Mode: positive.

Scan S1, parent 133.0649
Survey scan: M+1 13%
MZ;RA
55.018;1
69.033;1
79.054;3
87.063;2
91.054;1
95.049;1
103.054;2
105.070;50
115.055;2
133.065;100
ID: Composition C9H9O+; not identified further. Observed at 227 s. Energy setting: 30.
Peak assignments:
- 133.065: C9H9O+ precursor
- 105.070: C8H9+ (CO lost)
- 103.054: C8H7+ (CH2O lost)
- 79.054: C6H7+ (C3H2O lost)

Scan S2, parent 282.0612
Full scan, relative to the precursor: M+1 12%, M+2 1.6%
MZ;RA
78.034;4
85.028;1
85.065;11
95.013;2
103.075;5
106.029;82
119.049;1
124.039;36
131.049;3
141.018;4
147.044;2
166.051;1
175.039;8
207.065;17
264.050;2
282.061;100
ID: Ion formula probably C12H12NO7+. Observed at 228 s. Energy setting: 30.
Structure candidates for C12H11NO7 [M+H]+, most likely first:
- O=C1OC(C(O)COC(=O)c2cccnc2)C(O)=C1O, p=17%
- O=C1OC(C(O)CO)C(OC(=O)c2cccnc2)=C1O, p=14%
- not listed, p=69%
Peak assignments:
- 282.061: C12H12NO7+ precursor
- 207.065: C11H11O4+ (CHNO3 lost)
- 175.039: C10H7O3+
- 141.018: C6H5O4+
- 124.039: C6H6NO2+
- 106.029: C6H4NO+
- 78.034: C5H4N+

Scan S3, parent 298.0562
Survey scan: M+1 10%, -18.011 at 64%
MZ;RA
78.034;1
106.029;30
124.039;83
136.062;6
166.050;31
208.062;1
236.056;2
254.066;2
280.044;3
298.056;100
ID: Ion formula probably C12H12NO8+. Observed at 228 s. Energy setting: 30.
Peak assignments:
- 298.056: C12H12NO8+ precursor
- 166.050: C8H8NO3+
- 124.039: C6H6NO2+
- 106.029: C6H4NO+

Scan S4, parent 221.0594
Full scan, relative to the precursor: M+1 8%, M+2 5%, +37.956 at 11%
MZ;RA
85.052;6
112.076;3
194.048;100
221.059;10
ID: Ion C7H13N2O4S+, likely [M+H]+ of C7H12N2O4S; structure open. Observed at 229 s. Energy setting: 30.
Structure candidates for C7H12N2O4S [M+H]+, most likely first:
- N#CC1COCCN1CCS(=O)(=O)O (in silico), p=16%
- not listed, p=84%
Peak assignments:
- 221.059: C7H13N2O4S+ precursor
- 194.048: C6H12NO4S+ (HCN lost)

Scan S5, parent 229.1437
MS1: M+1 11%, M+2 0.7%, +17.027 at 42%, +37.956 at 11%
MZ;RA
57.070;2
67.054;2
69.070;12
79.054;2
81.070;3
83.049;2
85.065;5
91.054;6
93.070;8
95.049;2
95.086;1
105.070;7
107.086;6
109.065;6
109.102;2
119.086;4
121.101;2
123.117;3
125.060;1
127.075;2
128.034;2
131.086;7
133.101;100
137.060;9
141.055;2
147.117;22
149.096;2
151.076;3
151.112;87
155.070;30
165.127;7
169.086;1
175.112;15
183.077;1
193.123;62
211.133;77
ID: Composition C12H21O4+; not identified further. Observed at 229 s. Energy setting: 30.
Peak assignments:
- 211.133: C12H19O3+ (H2O lost)
- 193.123: C12H17O2+ (2 H2O lost)
- 175.112: C12H15O+ (3 H2O lost)
- 165.127: C11H17O+ (CH2O2 + H2O lost)
- 155.070: C8H11O3+ (C4H10O lost)
- 151.112: C10H15O+ (C2H6O3 lost)
- 147.117: C11H15+ (CH6O4 lost)
- 133.101: C10H13+ (C2H8O4 lost)
- 131.086: C10H11+ (C2H10O4 lost)
- 109.065: C7H9O+
- 107.086: C8H11+
- 105.070: C8H9+
- 93.070: C7H9+
- 91.054: C7H7+
- 85.065: C5H9O+
- 69.070: C5H9+

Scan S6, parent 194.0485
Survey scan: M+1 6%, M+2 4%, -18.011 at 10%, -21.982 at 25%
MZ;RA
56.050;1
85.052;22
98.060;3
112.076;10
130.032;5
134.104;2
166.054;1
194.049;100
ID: Ion formula probably C6H12NO4S+. Possibly formed in the source. Observed at 229 s. Energy setting: 30.
Peak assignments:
- 194.049: C6H12NO4S+ precursor
- 166.054: C5H12NO3S+ (CO lost)
- 130.032: C5H8NOS+ (CH2O2 + H2O lost)
- 112.076: C6H10NO+ (H2O3S lost)
- 98.060: C5H8NO+ (CH4O3S lost)
- 56.050: C3H6N+

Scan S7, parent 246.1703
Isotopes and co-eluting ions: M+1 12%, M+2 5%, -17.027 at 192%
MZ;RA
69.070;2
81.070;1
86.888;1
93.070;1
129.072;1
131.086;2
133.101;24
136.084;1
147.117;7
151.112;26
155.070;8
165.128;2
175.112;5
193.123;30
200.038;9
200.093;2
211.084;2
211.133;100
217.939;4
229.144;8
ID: Composition C12H24NO4+; not identified further. Observed at 229 s. Energy setting: 30.
Peak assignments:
- 229.144: C12H21O4+ (NH3 lost)
- 211.133: C12H19O3+ (H2O + NH3 lost)
- 193.123: C12H17O2+ (2 H2O + NH3 lost)
- 175.112: C12H15O+ (H9NO3 lost)
- 151.112: C10H15O+ (C2H9NO3 lost)
- 147.117: C11H15+ (CH9NO4 lost)
- 133.101: C10H13+

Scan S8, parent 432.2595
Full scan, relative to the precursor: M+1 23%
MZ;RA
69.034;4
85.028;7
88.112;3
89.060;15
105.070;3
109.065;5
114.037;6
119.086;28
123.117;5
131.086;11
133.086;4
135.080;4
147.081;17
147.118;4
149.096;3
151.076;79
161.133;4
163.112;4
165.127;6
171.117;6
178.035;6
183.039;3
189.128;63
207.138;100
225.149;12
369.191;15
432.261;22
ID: Precursor ion composition C21H38NO8+; no structure assigned. Observed at 230 s. Energy setting: 30.
Peak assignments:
- 432.261: C21H38NO8+ precursor
- 369.191: C19H29O7+ (C2H9NO lost)
- 225.149: C13H21O3+
- 207.138: C13H19O2+
- 189.128: C13H17O+
- 178.035: C5H8NO6+
- 171.117: C13H15+
- 165.127: C11H17O+
- 163.112: C11H15O+
- 161.133: C12H17+
- 151.076: C9H11O2+
- 147.118: C11H15+
- 147.081: C10H11O+
- 135.080: C9H11O+
- 131.086: C10H11+
- 123.117: C9H15+
- 119.086: C9H11+
- 109.065: C7H9O+
- 89.060: C4H9O2+
- 85.028: C4H5O2+

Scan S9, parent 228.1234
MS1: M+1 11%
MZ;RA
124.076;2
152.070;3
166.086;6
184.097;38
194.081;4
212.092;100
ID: Ion formula probably C11H18NO4+. Observed at 231 s. Energy setting: 30.
Peak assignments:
- 212.092: C10H14NO4+ (CH4 lost)
- 184.097: C9H14NO3+ (C2H4O lost)
- 166.086: C9H12NO2+ (C2H6O2 lost)

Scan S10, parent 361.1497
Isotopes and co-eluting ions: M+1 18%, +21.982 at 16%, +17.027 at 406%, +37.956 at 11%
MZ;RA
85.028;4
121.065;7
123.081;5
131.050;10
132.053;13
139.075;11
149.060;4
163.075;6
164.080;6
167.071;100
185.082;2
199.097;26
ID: Ion C16H25O9+, likely [M+H]+ of C16H24O9; structure open. Observed at 233 s. Energy setting: 30.
Structure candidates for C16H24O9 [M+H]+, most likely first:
- COC(=O)C1=COC(OC2OC(CO)C(O)C(O)C2O)C2CCCC12 (in silico), p=13%
- not listed, p=87%
Peak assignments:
- 199.097: C10H15O4+
- 167.071: C9H11O3+
- 163.075: C10H11O2+
- 149.060: C9H9O2+
- 139.075: C8H11O2+
- 131.050: C9H7O+
- 123.081: C8H11O+
- 121.065: C8H9O+
- 85.028: C4H5O2+

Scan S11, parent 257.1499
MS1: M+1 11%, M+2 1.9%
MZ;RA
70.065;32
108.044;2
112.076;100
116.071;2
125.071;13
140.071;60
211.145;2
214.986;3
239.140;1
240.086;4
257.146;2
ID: Composition C12H21N2O4+; not identified further. Likely class: Carboxylic acids and derivatives. Observed at 233 s. Energy setting: 30.
Peak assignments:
- 140.071: C7H10NO2+
- 125.071: C6H9N2O+
- 112.076: C6H10NO+
- 70.065: C4H8N+

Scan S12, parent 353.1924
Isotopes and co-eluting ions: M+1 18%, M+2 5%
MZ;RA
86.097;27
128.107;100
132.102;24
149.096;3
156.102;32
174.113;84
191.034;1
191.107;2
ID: Composition C14H29N2O8+; not identified further. Likely class: Carboxylic acids and derivatives. Observed at 235 s. Energy setting: 30.
Peak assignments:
- 174.113: C8H16NO3+
- 156.102: C8H14NO2+
- 132.102: C6H14NO2+
- 128.107: C7H14NO+
- 86.097: C5H12N+

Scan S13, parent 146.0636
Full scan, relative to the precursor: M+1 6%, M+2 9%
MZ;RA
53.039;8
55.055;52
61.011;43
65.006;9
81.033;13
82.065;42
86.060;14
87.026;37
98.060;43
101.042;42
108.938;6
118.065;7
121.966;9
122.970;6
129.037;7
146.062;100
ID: Unassigned. Observed at 235 s. Energy setting: 30.

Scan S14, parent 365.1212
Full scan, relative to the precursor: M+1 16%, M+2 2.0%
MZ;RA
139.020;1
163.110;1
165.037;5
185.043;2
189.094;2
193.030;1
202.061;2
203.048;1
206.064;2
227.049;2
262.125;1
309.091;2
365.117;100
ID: Unassigned. Observed at 240 s. Energy setting: 30.

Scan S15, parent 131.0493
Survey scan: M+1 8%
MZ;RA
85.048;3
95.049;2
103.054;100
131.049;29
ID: Composition C9H7O+; not identified further. Observed at 240 s. Energy setting: 30.
Structure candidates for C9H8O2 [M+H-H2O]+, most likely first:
- Cinnamic acid, O=C(O)C=Cc1ccccc1, p=30%
- not listed, p=70%
Peak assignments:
- 131.049: C9H7O+ precursor
- 103.054: C8H7+ (CO lost)

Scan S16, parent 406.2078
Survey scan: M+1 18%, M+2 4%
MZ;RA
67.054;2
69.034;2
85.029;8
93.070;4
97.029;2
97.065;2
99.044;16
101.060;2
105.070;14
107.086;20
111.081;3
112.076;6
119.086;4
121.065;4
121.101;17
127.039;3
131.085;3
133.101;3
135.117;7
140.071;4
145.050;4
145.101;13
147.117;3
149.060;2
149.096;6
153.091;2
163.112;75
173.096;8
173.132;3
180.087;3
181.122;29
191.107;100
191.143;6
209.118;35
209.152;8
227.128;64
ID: Composition C18H32NO9+; not identified further. Observed at 247 s. Energy setting: 30.
Peak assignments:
- 227.128: C12H19O4+
- 209.118: C12H17O3+
- 191.143: C13H19O+
- 191.107: C12H15O2+
- 181.122: C11H17O2+
- 173.096: C12H13O+
- 163.112: C11H15O+
- 149.096: C10H13O+
- 145.101: C11H13+
- 135.117: C10H15+
- 121.101: C9H13+
- 121.065: C8H9O+
- 107.086: C8H11+
- 105.070: C8H9+
- 99.044: C5H7O2+
- 93.070: C7H9+
- 85.029: C4H5O2+

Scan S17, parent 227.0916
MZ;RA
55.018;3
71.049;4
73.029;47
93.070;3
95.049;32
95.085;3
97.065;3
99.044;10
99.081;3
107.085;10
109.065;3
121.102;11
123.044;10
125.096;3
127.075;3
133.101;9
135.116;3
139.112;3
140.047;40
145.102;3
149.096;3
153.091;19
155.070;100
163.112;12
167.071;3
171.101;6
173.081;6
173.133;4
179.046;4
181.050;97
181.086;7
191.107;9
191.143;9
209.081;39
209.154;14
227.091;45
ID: Ion C11H15O5+, likely [M+H]+ of C11H14O5; structure open. Observed at 248 s. Energy setting: 30.
Structure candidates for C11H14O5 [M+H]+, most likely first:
- COc1cc(C(=O)CCO)cc(OC)c1O, p=44%
- COc1cc(C(=O)CCO)cc(CO)c1O, p=3%
- not listed, p=53%
Peak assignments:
- 227.091: C11H15O5+ precursor
- 209.081: C11H13O4+ (H2O lost)
- 181.086: C10H13O3+ (CH2O2 lost)
- 181.050: C9H9O4+ (C2H6O lost)
- 173.081: C8H13O4+ (C3H2O lost)
- 171.101: C9H15O3+ (C2O2 lost)
- 155.070: C8H11O3+ (C3H4O2 lost)
- 153.091: C9H13O2+ (C2H2O3 lost)
- 140.047: C7H8O3+•
- 123.044: C7H7O2+
- 121.102: C9H13+
- 107.085: C8H11+
- 99.044: C5H7O2+
- 95.049: C6H7O+
- 73.029: C3H5O2+

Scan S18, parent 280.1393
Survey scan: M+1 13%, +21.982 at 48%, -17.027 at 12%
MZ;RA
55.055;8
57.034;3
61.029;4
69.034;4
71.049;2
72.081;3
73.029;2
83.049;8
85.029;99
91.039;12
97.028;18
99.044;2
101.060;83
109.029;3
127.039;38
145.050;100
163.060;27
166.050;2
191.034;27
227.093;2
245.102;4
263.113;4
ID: Ion C11H22NO7+, likely [M+NH4]+ of C11H18O7; structure open. Observed at 253 s. Energy setting: 30.
Peak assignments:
- 263.113: C11H19O7+ (NH3 lost)
- 163.060: C6H11O5+
- 145.050: C6H9O4+
- 127.039: C6H7O3+
- 101.060: C5H9O2+
- 97.028: C5H5O2+
- 91.039: C3H7O3+
- 85.029: C4H5O2+
- 83.049: C5H7O+
- 55.055: C4H7+

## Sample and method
Organism: Arabidopsis thaliana
Mass spectrometer: Thermo Q Exactive HF hybrid Orbitrap
Sample: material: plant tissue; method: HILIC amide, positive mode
Study: Arabidopsis Nit1 knockout metabolomics
Repository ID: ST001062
